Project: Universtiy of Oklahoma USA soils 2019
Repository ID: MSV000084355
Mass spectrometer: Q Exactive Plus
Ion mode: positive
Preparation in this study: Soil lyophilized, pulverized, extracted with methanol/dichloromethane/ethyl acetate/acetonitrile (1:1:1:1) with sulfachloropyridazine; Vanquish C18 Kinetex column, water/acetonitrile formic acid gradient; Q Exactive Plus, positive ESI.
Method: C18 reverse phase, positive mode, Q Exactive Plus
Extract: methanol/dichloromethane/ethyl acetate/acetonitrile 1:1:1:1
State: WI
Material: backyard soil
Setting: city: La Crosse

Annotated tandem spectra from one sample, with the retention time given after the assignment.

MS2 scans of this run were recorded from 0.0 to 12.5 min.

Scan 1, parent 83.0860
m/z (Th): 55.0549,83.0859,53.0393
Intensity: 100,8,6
ion: C4H7+ (loss of C2H4),C6H11+ (precursor),C4H5+ (loss of C2H6)
-> Ion formula C6H11+; adduct and structure open. RT = 0.06 min

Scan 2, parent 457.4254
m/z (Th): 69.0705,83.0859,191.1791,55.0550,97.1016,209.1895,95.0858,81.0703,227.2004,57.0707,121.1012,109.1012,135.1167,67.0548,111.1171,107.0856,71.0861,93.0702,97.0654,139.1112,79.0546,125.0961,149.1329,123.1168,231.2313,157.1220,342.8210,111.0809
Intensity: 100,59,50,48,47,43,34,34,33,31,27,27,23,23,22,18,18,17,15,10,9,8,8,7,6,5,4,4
ion: C5H9+,C6H11+,C14H23+,C4H7+,C7H13+,-,C7H11+,C6H9+,-,C4H9+,C9H13+,C8H13+,C10H15+,C5H7+,C8H15+,C8H11+,C5H11+,C7H9+,C6H9O+,C9H15O+,C6H7+,C8H13O+,C11H17+,C9H15+,-,-,-,C7H11O+
-> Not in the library, but it fragments like MG 24:1 offset by +16.0313 = +CH4. That gives C28H56O4 ([M+H]+). The scaffold is a hypothesis. RT = 8.91 min

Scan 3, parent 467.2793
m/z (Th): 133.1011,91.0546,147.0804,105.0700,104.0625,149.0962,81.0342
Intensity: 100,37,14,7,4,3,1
ion: C10H13+,C7H7+,C10H11O+,C8H9+,-,-,-
-> Best ion formula, uncertain: C29H39O5+. RT = 7.57 min

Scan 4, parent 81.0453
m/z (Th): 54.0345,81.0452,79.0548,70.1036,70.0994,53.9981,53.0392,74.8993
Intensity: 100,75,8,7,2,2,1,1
ion: C3H4N+ (loss of HCN),C4H5N2+ (precursor),-,-,-,-,-,-
-> C4H5N2+; most likely C4H4N2 as [M+H]+. No structure assigned. RT = 9.11 min.
Chance of each structure: Pyrimidine, c1cncnc1 as [M+H]+: 34%; 1H-imidazol-5-ylmethanol, OCc1cnc[nH]1 as [M+H-H2O]+: 7%; Pyrazine, c1cnccn1 as [M+H]+: 3%; other: 56%

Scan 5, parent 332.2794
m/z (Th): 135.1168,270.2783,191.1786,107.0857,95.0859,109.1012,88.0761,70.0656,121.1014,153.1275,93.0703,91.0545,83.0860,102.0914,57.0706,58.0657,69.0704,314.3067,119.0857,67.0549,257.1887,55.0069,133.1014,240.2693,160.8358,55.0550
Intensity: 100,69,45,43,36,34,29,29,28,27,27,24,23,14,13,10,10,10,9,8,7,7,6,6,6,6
ion: C10H15+ (loss of C8H23NO4),C17H36NO+ (loss of CH2O3),-,C8H11+,C7H11+,C8H13+,-,-,C9H13+,C10H17O+ (loss of C8H21NO3),C7H9+,C7H7+,C6H11+,-,C4H9+,-,C5H9+,-,C9H11+,C5H7+,-,-,C10H13+ (loss of C8H25NO4),C16H34N+ (loss of C2H4O4),-,C4H7+
-> Ion formula C18H38NO4+; adduct and structure open. RT = 5.70 min

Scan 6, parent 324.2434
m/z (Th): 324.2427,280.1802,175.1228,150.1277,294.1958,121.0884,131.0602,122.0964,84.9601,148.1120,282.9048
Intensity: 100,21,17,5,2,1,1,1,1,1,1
ion: C21H30N3+ (precursor),C18H22N3+ (loss of C3H8),C11H15N2+ (loss of C10H15N),C10H16N+ (loss of C11H14N2),C19H24N3+ (loss of C2H6),-,C8H7N2+ (loss of C13H23N),C8H12N+,-,C10H14N+ (loss of C11H16N2),-
-> Ion formula C21H30N3+; adduct and structure open. Class: Benzene and substituted derivatives. RT = 5.41 min

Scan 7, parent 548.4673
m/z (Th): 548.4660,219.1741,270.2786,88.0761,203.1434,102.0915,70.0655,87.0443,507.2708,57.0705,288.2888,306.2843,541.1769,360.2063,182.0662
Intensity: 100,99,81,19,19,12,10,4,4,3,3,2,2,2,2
ion: C34H62NO4+ (precursor),C15H23O+,C17H36NO+,-,C14H19O+,-,-,C4H7O2+,-,-,-,-,-,-,-
-> The ion is best explained as C34H62NO4+. RT = 7.85 min

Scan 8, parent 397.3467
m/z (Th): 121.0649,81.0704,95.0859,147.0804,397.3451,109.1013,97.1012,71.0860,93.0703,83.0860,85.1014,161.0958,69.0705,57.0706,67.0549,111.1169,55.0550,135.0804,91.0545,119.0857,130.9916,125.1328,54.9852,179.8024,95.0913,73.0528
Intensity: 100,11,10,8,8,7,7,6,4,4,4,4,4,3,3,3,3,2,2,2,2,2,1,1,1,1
ion: C8H9O+,C6H9+,C7H11+,C10H11O+,C28H45O+ (precursor),C8H13+,C7H13+,C5H11+,-,-,-,-,-,-,-,-,-,-,-,-,-,-,-,-,-,-
-> Best ion formula, uncertain: C28H45O+. RT = 10.05 min

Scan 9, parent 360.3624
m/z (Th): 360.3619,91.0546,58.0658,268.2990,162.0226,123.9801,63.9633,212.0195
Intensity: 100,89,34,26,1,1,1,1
ion: C25H46N+ (precursor),C7H7+,C3H8N+,C18H38N+ (loss of C7H8),-,-,-,-
-> Ion formula C25H46N+; adduct and structure open. Class: Benzene and substituted derivatives. RT = 7.68 min

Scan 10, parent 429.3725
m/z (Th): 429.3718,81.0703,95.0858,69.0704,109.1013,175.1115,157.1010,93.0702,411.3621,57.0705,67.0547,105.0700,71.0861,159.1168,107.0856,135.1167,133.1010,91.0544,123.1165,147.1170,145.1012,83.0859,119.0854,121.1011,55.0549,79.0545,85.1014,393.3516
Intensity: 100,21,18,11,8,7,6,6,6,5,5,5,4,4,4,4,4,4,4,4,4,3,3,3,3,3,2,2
ion: C29H49O2+ (precursor),C6H9+,C7H11+,C5H9+,C8H13+,C12H15O+,C12H13+,C7H9+,-,C4H9+,C5H7+,C8H9+,C5H11+,C12H15+,C8H11+,C10H15+,C10H13+,C7H7+,C9H15+,C11H15+,C11H13+,C6H11+,C9H11+,C9H13+,C4H7+,C6H7+,-,-
-> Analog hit: Vitamin D3 | C=C1CCC(O)CC1=CC=C1CCCC2(C)C1CCC2C(C)CCCC(C)C | [M+H]+ | delta +44.0262 | +C2H4O. So [M+H]+ of C29H48O2. The link is tentative. RT = 9.39 min

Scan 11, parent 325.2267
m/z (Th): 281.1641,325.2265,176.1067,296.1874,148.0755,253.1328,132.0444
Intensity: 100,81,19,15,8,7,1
ion: C18H21N2O+ (loss of C3H8),C21H29N2O+ (precursor),C11H14NO+ (loss of C10H15N),C19H24N2O+•,C9H10NO+ (loss of C12H19N),C16H17N2O+ (loss of C5H12),-
-> Ion formula C21H29N2O+; adduct and structure open. Class: Benzene and substituted derivatives. RT = 6.55 min

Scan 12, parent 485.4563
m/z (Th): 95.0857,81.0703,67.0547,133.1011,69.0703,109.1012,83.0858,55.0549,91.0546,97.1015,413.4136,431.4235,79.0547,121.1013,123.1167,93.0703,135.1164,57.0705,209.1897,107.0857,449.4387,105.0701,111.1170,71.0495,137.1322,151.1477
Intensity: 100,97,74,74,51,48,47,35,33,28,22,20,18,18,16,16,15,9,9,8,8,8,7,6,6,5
ion: C7H11+,C6H9+,C5H7+,C10H13+,C5H9+,C8H13+,C6H11+,C4H7+,C7H7+,C7H13+,C30H53+ (loss of H8O4),C30H55O+ (loss of 3 H2O),C6H7+,C9H13+,C9H15+,C7H9+,C10H15+,C4H9+,C14H25O+,C8H11+,-,C8H9+,C8H15+,C4H7O+,C10H17+,C11H19+
-> C30H61O4+; most likely C30H60O4 as [M+H]+. No structure assigned. RT = 9.36 min.
Chance of each structure for C30H60O4 [M+H]+: 2-[1,2,2-tris(2-hydroxyethyl)cyclodocosyl]ethanol, OCCC1(CCO)CCCCCCCCCCCCCCCCCCCCC1(CCO)CCO: 26%; [1,2,2-tris(hydroxymethyl)cyclohexacosyl]methanol, OCC1(CO)CCCCCCCCCCCCCCCCCCCCCCCCC1(CO)CO: 5%; cyclotriacontane-1,1,2,2-tetrol, OC1(O)CCCCCCCCCCCCCCCCCCCCCCCCCCCCC1(O)O: 5%; other: 64%

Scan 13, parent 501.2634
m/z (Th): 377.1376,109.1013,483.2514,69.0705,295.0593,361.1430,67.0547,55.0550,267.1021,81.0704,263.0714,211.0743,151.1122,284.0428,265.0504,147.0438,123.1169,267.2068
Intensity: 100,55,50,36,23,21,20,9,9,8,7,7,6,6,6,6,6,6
ion: C23H21O5+ (loss of C9H16),C8H13+,C32H35O4+ (loss of H2O),C5H9+,C17H11O5+,C23H21O4+ (loss of C9H16O),C5H7+,C4H7+,C17H15O3+,C6H9+,C17H11O3+,-,C10H15O+,-,C16H9O4+,C9H7O2+,C9H15+,-
-> The ion is best explained as C32H37O5+. RT = 8.41 min

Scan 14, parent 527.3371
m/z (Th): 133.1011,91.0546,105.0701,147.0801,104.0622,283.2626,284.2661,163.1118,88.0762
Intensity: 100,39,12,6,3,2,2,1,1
ion: C10H13+,C7H7+,C8H9+,C10H11O+,-,-,-,-,-
-> Best ion formula, uncertain: C32H47O6+. RT = 8.91 min

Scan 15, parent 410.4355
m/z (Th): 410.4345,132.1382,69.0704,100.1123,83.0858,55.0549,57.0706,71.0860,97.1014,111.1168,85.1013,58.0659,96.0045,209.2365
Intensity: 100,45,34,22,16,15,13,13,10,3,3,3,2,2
ion: C27H56NO+ (precursor),C7H18NO+,C5H9+,C6H14N+,C6H11+,C4H7+,C4H9+,C5H11+,C7H13+,C8H15+,C6H13+,C3H8N+,-,-
-> C27H56NO+; most likely C27H55NO as [M+H]+. No structure assigned. RT = 8.51 min

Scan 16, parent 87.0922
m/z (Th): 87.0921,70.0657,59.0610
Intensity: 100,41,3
ion: C4H11N2+ (precursor),C4H8N+ (loss of NH3),C2H7N2+ (loss of C2H4)
-> C4H11N2+; most likely C4H10N2 as [M+H]+. No structure assigned. RT = 0.26 min.
Chance of each structure for C4H10N2 [M+H]+: Piperazine, C1CNCCN1: 19%; pyrrolidin-3-amine, NC1CCNC1: 19%; other: 62%

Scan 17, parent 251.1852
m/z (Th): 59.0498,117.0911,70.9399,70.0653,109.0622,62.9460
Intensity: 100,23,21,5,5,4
ion: C3H7O+ (loss of C9H20O4),C6H13O2+ (loss of C6H14O3),-,-,-,-
-> C12H27O5+; most likely C12H26O5 as [M+H]+. No structure assigned. Class: Organooxygen compounds. RT = 10.10 min.
Chance of each structure for C12H26O5 [M+H]+: Tetrapropylene glycol, CC(O)COC(C)COC(C)COC(C)CO: 48%; CC(O)COCC(C)OC(C)COCC(C)O: 5%; 1-[2-[2-(2-hydroxypropoxy)propoxy]propoxy]propan-2-ol, CC(O)COCC(C)OCC(C)OCC(C)O: 4%; CC(O)COC(C)COCC(C)OCC(C)O: 4%; other: 39%
